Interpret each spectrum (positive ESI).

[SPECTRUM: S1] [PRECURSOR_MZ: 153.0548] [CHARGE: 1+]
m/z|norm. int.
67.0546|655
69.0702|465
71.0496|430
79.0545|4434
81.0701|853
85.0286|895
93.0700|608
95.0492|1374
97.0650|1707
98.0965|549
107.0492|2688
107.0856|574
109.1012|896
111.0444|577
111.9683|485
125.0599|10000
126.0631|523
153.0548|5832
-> C8H9O3+; most likely C8H8O3 as [M+H]+. No structure assigned. Retention time: 130 s.
Possible structures for C8H8O3 [M+H]+ (probability): Vanillin, COc1cc(C=O)ccc1O: 0.48; Ortho-Vanillin, COc1cccc(C=O)c1O: 0.05; none of these: 0.47
Peaks: 153.0548 C8H9O3+ precursor; 125.0599 C7H9O2+ (loss of CO); 111.0444 C6H7O2+ (loss of C2H2O); 107.0492 C7H7O+ (loss of CH2O2); 97.0650 C6H9O+ (loss of C2O2); 95.0492 C6H7O+ (loss of C2H2O2); 85.0286 C4H5O2+ (loss of C4H4O); 81.0701 C6H9+ (loss of C2O3); 79.0545 C6H7+ (loss of C2H2O3); 71.0496 C4H7O+ (loss of C4H2O2); 69.0702 C5H9+ (loss of C3O3); 67.0546 C5H7+ (loss of C3H2O3)

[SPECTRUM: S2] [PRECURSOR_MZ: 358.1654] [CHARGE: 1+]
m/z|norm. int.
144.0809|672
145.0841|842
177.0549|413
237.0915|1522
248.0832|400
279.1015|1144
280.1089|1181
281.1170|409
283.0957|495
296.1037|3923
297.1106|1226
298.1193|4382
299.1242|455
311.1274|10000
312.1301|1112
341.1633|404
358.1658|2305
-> The ion is C20H24NO5+. Retention time: 143 s.
Peaks: 358.1658 C20H24NO5+ precursor; 311.1274 C19H19O4+ (loss of CH5NO); 298.1193 C18H18O4+•; 296.1037 C18H16O4+•; 283.0957 C17H15O4+ (loss of C3H9NO); 281.1170 C18H17O3+ (loss of C2H7NO2); 280.1089 C18H16O3+•; 279.1015 C18H15O3+ (loss of C2H9NO2); 237.0915 C16H13O2+; 177.0549 C10H9O3+; 144.0809 C10H10N+

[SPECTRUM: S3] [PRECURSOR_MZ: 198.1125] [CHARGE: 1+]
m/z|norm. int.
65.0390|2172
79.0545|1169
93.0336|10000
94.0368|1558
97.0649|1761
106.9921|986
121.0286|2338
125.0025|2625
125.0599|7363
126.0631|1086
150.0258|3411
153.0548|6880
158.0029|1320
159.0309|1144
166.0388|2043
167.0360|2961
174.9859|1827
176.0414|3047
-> The ion is C10H16NO3+. Retention time: 109 s.
Peaks: 153.0548 C8H9O3+ (loss of C2H7N); 125.0599 C7H9O2+ (loss of C3H7NO); 121.0286 C7H5O2+ (loss of C3H11NO); 97.0649 C6H9O+; 93.0336 C6H5O+; 79.0545 C6H7+; 65.0390 C5H5+

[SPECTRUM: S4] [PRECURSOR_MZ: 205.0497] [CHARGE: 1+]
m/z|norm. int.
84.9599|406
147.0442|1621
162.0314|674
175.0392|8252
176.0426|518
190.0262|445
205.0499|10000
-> The ion is C11H9O4+. Retention time: 107 s.
Peaks: 205.0499 C11H9O4+ precursor; 175.0392 C10H7O3+ (loss of CH2O); 147.0442 C9H7O2+ (loss of C2H2O2)

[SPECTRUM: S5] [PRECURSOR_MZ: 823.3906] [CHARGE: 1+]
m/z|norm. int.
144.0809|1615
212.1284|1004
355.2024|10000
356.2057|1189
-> No confident match or formula. Retention time: 137 s.

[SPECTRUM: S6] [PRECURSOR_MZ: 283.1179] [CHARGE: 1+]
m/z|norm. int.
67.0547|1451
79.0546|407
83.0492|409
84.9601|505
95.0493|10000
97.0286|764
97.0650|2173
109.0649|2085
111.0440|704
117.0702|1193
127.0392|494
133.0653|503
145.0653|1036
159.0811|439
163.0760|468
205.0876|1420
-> C14H19O6+; most likely C14H18O6 as [M+H]+. No structure assigned. Retention time: 136 s.
Peaks: 163.0760 C10H11O2+; 159.0811 C11H11O+; 145.0653 C10H9O+; 133.0653 C9H9O+; 127.0392 C6H7O3+; 117.0702 C9H9+; 111.0440 C6H7O2+; 109.0649 C7H9O+; 97.0650 C6H9O+; 97.0286 C5H5O2+; 95.0493 C6H7O+; 83.0492 C5H7O+; 79.0546 C6H7+; 67.0547 C5H7+

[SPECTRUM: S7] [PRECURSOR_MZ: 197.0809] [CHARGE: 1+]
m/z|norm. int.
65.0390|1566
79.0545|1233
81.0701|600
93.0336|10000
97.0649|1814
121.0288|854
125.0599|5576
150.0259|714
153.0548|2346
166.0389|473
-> The ion is C10H13O4+. Retention time: 107 s.
Peaks: 153.0548 C8H9O3+ (loss of C2H4O); 125.0599 C7H9O2+ (loss of C3H4O2); 121.0288 C7H5O2+ (loss of C3H8O2); 97.0649 C6H9O+; 93.0336 C6H5O+; 81.0701 C6H9+; 79.0545 C6H7+; 65.0390 C5H5+

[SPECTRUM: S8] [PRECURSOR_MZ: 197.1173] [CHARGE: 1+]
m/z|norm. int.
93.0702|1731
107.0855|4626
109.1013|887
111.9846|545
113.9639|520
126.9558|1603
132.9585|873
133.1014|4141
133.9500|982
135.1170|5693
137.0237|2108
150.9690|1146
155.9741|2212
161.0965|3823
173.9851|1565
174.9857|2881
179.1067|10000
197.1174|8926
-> Tentative: Loliolide (C11H16O3, [M+H]+), CC1(C)CC(O)CC2(C)OC(=O)C=C12, or a close isomer. Retention time: 121 s.
Peaks: 197.1174 C11H17O3+ precursor; 179.1067 C11H15O2+ (loss of H2O); 161.0965 C11H13O+ (loss of 2 H2O); 135.1170 C10H15+ (loss of CH2O3); 133.1014 C10H13+ (loss of CH2O2 + H2O); 109.1013 C8H13+ (loss of C3H4O3); 107.0855 C8H11+ (loss of C3H6O3); 93.0702 C7H9+

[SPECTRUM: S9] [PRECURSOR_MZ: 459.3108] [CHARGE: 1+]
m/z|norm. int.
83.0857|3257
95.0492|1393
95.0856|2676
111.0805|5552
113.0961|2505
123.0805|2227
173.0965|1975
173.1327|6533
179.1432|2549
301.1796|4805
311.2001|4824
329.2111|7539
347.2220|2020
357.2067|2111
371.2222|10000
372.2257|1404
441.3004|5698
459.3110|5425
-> The ion is C28H43O5+. Likely class: Steroids and steroid derivatives. Retention time: 143 s.
Peaks: 459.3110 C28H43O5+ precursor; 441.3004 C28H41O4+ (loss of H2O); 371.2222 C23H31O4+ (loss of C5H12O); 357.2067 C22H29O4+; 347.2220 C21H31O4+; 329.2111 C21H29O3+; 311.2001 C21H27O2+; 301.1796 C19H25O3+; 179.1432 C12H19O+; 173.1327 C13H17+; 173.0965 C12H13O+; 123.0805 C8H11O+; 113.0961 C7H13O+; 111.0805 C7H11O+; 95.0856 C7H11+; 95.0492 C6H7O+; 83.0857 C6H11+

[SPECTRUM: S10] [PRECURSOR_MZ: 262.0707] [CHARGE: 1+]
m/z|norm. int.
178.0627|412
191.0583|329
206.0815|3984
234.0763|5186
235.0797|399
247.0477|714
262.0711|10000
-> The ion is C13H12NO5+. Retention time: 132 s.
Peaks: 262.0711 C13H12NO5+ precursor; 247.0477 C12H9NO5+•; 234.0763 C12H12NO4+ (loss of CO); 206.0815 C11H12NO3+ (loss of C2O2)

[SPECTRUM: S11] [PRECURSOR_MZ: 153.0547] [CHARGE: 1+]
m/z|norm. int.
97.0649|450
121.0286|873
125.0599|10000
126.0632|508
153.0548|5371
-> Level 3: related to the [M+H]+ ion of Penicillic acid, C=C(C)C(=O)C(=CC(=O)O)OC, with -H2O (-18.0106 Da). Ion formula C8H9O3+. Reads as water lost: an anhydro form, or an in-source dehydration ion of the same compound. The formula is firmer than the structure. May be an in-source fragment of S7. Retention time: 108 s.
Peaks: 153.0548 C8H9O3+ precursor; 125.0599 C7H9O2+ (loss of CO); 121.0286 C7H5O2+ (loss of CH4O); 97.0649 C6H9O+ (loss of C2O2)

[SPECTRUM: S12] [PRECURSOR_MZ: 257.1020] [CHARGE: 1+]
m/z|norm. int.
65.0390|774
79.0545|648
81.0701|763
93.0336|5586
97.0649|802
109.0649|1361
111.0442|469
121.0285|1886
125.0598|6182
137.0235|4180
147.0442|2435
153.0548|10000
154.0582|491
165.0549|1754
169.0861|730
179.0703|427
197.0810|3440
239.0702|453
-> The ion is C12H17O6+. Retention time: 108 s.
Peaks: 197.0810 C10H13O4+ (loss of C2H4O2); 179.0703 C10H11O3+ (loss of C2H6O3); 169.0861 C9H13O3+ (loss of C3H4O3); 165.0549 C9H9O3+ (loss of C3H8O3); 153.0548 C8H9O3+; 147.0442 C9H7O2+; 137.0235 C7H5O3+; 125.0598 C7H9O2+; 121.0285 C7H5O2+; 111.0442 C6H7O2+; 109.0649 C7H9O+; 97.0649 C6H9O+; 93.0336 C6H5O+; 81.0701 C6H9+; 79.0545 C6H7+; 65.0390 C5H5+

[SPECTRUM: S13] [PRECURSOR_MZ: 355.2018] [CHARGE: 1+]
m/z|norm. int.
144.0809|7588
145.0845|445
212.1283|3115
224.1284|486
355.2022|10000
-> Yohimbine, C21H26N2O3, [M+H]+, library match (level 2). SMILES O(C)C(=O)C1C(O)CCC2CN3CCc4c([nH]c5ccccc45)C3CC21. Retention time: 139 s.
Peaks: 355.2022 C21H27N2O3+ precursor; 224.1284 C12H18NO3+; 212.1283 C11H18NO3+; 144.0809 C10H10N+

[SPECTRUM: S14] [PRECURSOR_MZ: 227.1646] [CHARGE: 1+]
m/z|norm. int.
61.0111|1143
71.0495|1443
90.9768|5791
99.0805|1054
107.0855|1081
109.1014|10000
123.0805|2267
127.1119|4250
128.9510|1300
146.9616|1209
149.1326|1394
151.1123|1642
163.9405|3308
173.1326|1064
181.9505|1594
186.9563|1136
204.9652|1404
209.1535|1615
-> C13H23O3+; most likely C13H22O3 as [M+H]+. No structure assigned. Retention time: 127 s.
Peaks: 209.1535 C13H21O2+ (loss of H2O); 173.1326 C13H17+ (loss of 3 H2O); 151.1123 C10H15O+ (loss of C3H8O2); 149.1326 C11H17+ (loss of C2H6O3); 127.1119 C8H15O+; 123.0805 C8H11O+; 109.1014 C8H13+; 107.0855 C8H11+; 99.0805 C6H11O+; 71.0495 C4H7O+

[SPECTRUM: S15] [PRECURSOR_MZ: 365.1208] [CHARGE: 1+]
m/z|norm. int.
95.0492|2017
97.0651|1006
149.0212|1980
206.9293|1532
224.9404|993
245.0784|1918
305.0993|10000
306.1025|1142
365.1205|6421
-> Level 3: C16H22O8 | [M+Na]+ | [(E)-3-acetyloxy-6,7-dihydroxy-7-(6-oxo-2,3-dihydropyran-2-yl)hept-4-en-2-yl] acetate or isomer | CC(=O)OC(C)C(C=CC(O)C(O)C1CC=CC(=O)O1)OC(C)=O. Retention time: 135 s.
Peaks: 365.1205 C16H22NaO8+ precursor; 305.0993 C14H18NaO6+ (loss of C2H4O2); 245.0784 C12H14NaO4+; 149.0212 C6H6NaO3+; 97.0651 C6H9O+; 95.0492 C6H7O+

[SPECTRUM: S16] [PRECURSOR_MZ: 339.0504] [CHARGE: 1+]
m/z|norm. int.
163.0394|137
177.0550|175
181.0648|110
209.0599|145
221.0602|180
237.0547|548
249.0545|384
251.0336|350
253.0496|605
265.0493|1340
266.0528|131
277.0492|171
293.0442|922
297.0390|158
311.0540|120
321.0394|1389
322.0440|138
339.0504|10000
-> C18H11O7+; most likely C18H10O7 as [M+H]+. No structure assigned. Retention time: 139 s.
Peaks: 339.0504 C18H11O7+ precursor; 297.0390 C16H9O6+ (loss of C2H2O); 293.0442 C17H9O5+ (loss of CH2O2); 277.0492 C17H9O4+ (loss of CH2O3); 265.0493 C16H9O4+ (loss of C2H2O3); 253.0496 C15H9O4+ (loss of C3H2O3); 249.0545 C16H9O3+ (loss of C2H2O4); 237.0547 C15H9O3+; 221.0602 C15H9O2+; 209.0599 C14H9O2+

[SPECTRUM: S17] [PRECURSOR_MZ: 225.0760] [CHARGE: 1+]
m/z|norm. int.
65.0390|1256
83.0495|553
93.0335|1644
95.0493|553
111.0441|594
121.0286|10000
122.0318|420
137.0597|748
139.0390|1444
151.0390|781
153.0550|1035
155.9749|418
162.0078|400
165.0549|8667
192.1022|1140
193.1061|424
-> The ion is C11H13O5+. Retention time: 109 s.
Peaks: 165.0549 C9H9O3+ (loss of C2H4O2); 153.0550 C8H9O3+ (loss of C3H4O2); 151.0390 C8H7O3+ (loss of C3H6O2); 139.0390 C7H7O3+ (loss of C4H6O2); 137.0597 C8H9O2+ (loss of C3H4O3); 121.0286 C7H5O2+; 111.0441 C6H7O2+; 95.0493 C6H7O+; 93.0335 C6H5O+; 83.0495 C5H7O+; 65.0390 C5H5+

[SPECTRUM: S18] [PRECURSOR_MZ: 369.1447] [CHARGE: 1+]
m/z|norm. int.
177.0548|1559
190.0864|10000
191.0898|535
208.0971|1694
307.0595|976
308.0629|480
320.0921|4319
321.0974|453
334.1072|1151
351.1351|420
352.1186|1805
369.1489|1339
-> C20H21N2O5+; most likely C20H20N2O5 as [M+H]+. No structure assigned. Retention time: 109 s.
Peaks: 369.1489 C20H21N2O5+ precursor; 352.1186 C20H18NO5+ (loss of NH3); 351.1351 C20H19N2O4+ (loss of H2O); 334.1072 C20H16NO4+ (loss of H2O + NH3); 320.0921 C19H14NO4+ (loss of CH7NO); 208.0971 C11H14NO3+; 190.0864 C11H12NO2+; 177.0548 C10H9O3+

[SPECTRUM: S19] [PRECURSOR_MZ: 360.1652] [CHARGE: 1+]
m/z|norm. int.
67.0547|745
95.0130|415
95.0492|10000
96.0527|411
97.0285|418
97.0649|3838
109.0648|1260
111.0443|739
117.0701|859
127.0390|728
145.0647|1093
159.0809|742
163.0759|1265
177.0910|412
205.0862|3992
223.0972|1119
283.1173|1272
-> C16H22O8, seen as [M+NH4]+. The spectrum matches [(E)-3-acetyloxy-6,7-dihydroxy-7-(6-oxo-2,3-dihydropyran-2-yl)hept-4-en-2-yl] acetate, CC(=O)OC(C)C(C=CC(O)C(O)C1CC=CC(=O)O1)OC(C)=O (MSI level 2). Retention time: 136 s.
Peaks: 283.1173 C14H19O6+ (loss of C2H7NO2); 223.0972 C12H15O4+; 177.0910 C11H13O2+; 163.0759 C10H11O2+; 159.0809 C11H11O+; 145.0647 C10H9O+; 127.0390 C6H7O3+ from *C(O)C1CC=CC(=O)O1; 117.0701 C9H9+; 111.0443 C6H7O2+; 109.0648 C7H9O+; 97.0649 C6H9O+; 97.0285 C5H5O2+ from *C1CC=CC(=O)O1; 95.0492 C6H7O+; 95.0130 C5H3O2+; 67.0547 C5H7+

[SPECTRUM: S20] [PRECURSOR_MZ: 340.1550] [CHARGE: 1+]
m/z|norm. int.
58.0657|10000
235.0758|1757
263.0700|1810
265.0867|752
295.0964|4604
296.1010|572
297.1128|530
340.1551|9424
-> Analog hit: N-Methylcorydine | COc1cc2c3c(c1O)-c1c(ccc(OC)c1OC)CC3[N+](C)(C)CC2 | [M]+ | delta -16.0313 | -CH4. That gives C20H22NO4+. Treat the relationship as a lead only. Retention time: 95 s.
Peaks: 340.1551 C20H22NO4+ precursor; 297.1128 C18H17O4+ (loss of C2H5N); 295.0964 C18H15O4+ (loss of C2H7N); 265.0867 C17H13O3+ (loss of C3H9NO); 263.0700 C17H11O3+ (loss of C3H11NO); 235.0758 C16H11O2+; 58.0657 C3H8N+

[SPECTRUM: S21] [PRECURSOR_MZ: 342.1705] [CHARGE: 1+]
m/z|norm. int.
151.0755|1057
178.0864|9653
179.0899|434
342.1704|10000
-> The ion is C20H24NO4+. Likely class: Protoberberine alkaloids and derivatives. Retention time: 138 s.
Peaks: 342.1704 C20H24NO4+ precursor; 178.0864 C10H12NO2+; 151.0755 C9H11O2+

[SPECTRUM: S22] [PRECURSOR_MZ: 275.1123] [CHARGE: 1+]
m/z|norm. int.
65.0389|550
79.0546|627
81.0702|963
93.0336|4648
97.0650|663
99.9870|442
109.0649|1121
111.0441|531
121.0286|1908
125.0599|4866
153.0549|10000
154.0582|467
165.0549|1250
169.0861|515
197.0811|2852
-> C12H19O7+; most likely C12H18O7 as [M+H]+. No structure assigned. Retention time: 108 s.
Possible structures for C12H18O7 [M+H]+ (probability): COC(=O)C1=CC(O)C(O)C(OC(C)C(=O)OC)C1 (in silico): 0.14; none of these: 0.86
Peaks: 197.0811 C10H13O4+ (loss of C2H6O3); 169.0861 C9H13O3+; 165.0549 C9H9O3+; 153.0549 C8H9O3+; 125.0599 C7H9O2+; 121.0286 C7H5O2+; 111.0441 C6H7O2+; 109.0649 C7H9O+; 97.0650 C6H9O+; 93.0336 C6H5O+; 81.0702 C6H9+; 79.0546 C6H7+; 65.0389 C5H5+

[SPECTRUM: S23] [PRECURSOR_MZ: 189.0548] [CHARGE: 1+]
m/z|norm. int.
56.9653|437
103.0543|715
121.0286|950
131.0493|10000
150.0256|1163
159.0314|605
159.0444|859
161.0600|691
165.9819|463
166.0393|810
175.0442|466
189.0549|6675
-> The ion is C11H9O3+. Retention time: 107 s.
Peaks: 189.0549 C11H9O3+ precursor; 161.0600 C10H9O2+ (loss of CO); 159.0444 C10H7O2+ (loss of CH2O); 131.0493 C9H7O+ (loss of C2H2O2); 121.0286 C7H5O2+ (loss of C4H4O); 103.0543 C8H7+ (loss of C3H2O3)

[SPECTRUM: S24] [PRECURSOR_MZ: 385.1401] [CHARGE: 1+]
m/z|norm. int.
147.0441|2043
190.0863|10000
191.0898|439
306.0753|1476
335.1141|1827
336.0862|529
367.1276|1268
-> The ion is C20H21N2O6+. Likely class: Tetrahydroisoquinolines. Retention time: 114 s.
Possible structures for C20H17NO6 [M+NH4]+ (probability): Bicuculline, CN1CCc2cc3c(cc2C1C1OC(=O)c2c1ccc1c2OCO1)OCO3: 0.24; none of these: 0.76
Peaks: 336.0862 C19H14NO5+ (loss of CH7NO); 306.0753 C18H12NO4+ (loss of C2H9NO2); 190.0863 C11H12NO2+; 147.0441 C9H7O2+

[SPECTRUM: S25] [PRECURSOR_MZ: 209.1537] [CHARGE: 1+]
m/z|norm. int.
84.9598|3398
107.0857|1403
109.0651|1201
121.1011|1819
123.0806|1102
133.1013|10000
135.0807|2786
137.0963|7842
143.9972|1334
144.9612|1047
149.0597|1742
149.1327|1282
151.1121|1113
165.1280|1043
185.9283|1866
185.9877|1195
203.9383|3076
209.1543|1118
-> The ion is C13H21O2+. Retention time: 131 s.
Possible structures for C13H20O2 [M+H]+ (probability): CC1=CC(=O)CC(C)(C)C1C=CC(C)O: 0.34; none of these: 0.66
Peaks: 209.1543 C13H21O2+ precursor; 165.1280 C11H17O+ (loss of C2H4O); 151.1121 C10H15O+ (loss of C3H6O); 149.1327 C11H17+ (loss of C2H4O2); 137.0963 C9H13O+ (loss of C4H8O); 135.0807 C9H11O+ (loss of C4H10O); 133.1013 C10H13+ (loss of C3H8O2); 123.0806 C8H11O+ (loss of C5H10O); 121.1011 C9H13+ (loss of C4H8O2); 109.0651 C7H9O+; 107.0857 C8H11+

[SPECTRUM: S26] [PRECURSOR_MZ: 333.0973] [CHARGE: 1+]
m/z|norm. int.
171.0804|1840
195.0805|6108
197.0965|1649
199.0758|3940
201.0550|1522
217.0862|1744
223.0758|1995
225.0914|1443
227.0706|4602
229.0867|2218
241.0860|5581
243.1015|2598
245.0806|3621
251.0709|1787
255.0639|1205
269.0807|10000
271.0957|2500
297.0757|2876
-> C17H17O7+; most likely C17H16O7 as [M+H]+. No structure assigned. Retention time: 139 s.
Possible structures for C17H16O7 [M+H]+ (probability): CC1=CC(=O)c2c(O)c3c(c(O)c2C1=O)C(C)OC(CC(=O)O)C3: 0.10; none of these: 0.90
Peaks: 297.0757 C17H13O5+ (loss of 2 H2O); 269.0807 C16H13O4+ (loss of CH2O2 + H2O); 251.0709 C16H11O3+ (loss of CH6O4); 245.0806 C14H13O4+ (loss of C3H4O3); 243.1015 C15H15O3+ (loss of C2H2O4); 241.0860 C15H13O3+ (loss of C2H4O4); 229.0867 C14H13O3+; 227.0706 C14H11O3+; 225.0914 C15H13O2+; 223.0758 C15H11O2+; 217.0862 C13H13O3+; 201.0550 C12H9O3+; 199.0758 C13H11O2+; 197.0965 C14H13O+; 195.0805 C14H11O+; 171.0804 C12H11O+

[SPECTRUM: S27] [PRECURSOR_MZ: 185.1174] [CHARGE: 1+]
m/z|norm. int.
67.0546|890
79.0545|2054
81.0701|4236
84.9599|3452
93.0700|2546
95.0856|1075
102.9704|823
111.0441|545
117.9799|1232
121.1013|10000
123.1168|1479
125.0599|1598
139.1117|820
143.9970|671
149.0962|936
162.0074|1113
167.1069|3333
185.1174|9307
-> C10H17O3+; most likely C10H16O3 as [M+H]+. No structure assigned. Retention time: 123 s.
Peaks: 185.1174 C10H17O3+ precursor; 167.1069 C10H15O2+ (loss of H2O); 149.0962 C10H13O+ (loss of 2 H2O); 139.1117 C9H15O+ (loss of CH2O2); 125.0599 C7H9O2+ (loss of C3H8O); 123.1168 C9H15+ (loss of CH2O3); 121.1013 C9H13+ (loss of CH2O2 + H2O); 111.0441 C6H7O2+ (loss of C4H10O); 95.0856 C7H11+ (loss of C3H6O3); 93.0700 C7H9+ (loss of C3H8O3); 81.0701 C6H9+; 79.0545 C6H7+; 67.0546 C5H7+

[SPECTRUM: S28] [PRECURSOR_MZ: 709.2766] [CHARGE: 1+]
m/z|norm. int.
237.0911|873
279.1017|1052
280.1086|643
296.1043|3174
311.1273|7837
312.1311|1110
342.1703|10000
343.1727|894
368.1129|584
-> No annotation. Retention time: 111 s.

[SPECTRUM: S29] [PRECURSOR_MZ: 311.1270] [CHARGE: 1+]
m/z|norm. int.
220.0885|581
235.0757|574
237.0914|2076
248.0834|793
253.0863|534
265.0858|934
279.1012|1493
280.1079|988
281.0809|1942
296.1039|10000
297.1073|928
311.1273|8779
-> C19H19O4+; most likely C19H18O4 as [M+H]+. No structure assigned. Retention time: 106 s.
Peaks: 311.1273 C19H19O4+ precursor; 296.1039 C18H16O4+•; 281.0809 C17H13O4+ (loss of C2H6); 279.1012 C18H15O3+ (loss of CH4O); 265.0858 C17H13O3+ (loss of C2H6O); 253.0863 C16H13O3+ (loss of C3H6O); 237.0914 C16H13O2+ (loss of C3H6O2); 235.0757 C16H11O2+ (loss of C3H8O2)

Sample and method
Mass spectrometer: Q-Exactive plus
Preparation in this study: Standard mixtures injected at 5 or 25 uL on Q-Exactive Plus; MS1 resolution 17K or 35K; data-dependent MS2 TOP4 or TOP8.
Sample: material: NIH standard mixture; dose: concentration level 1; run type: standard; method: MS1 resolution 35K, TOP4
Title: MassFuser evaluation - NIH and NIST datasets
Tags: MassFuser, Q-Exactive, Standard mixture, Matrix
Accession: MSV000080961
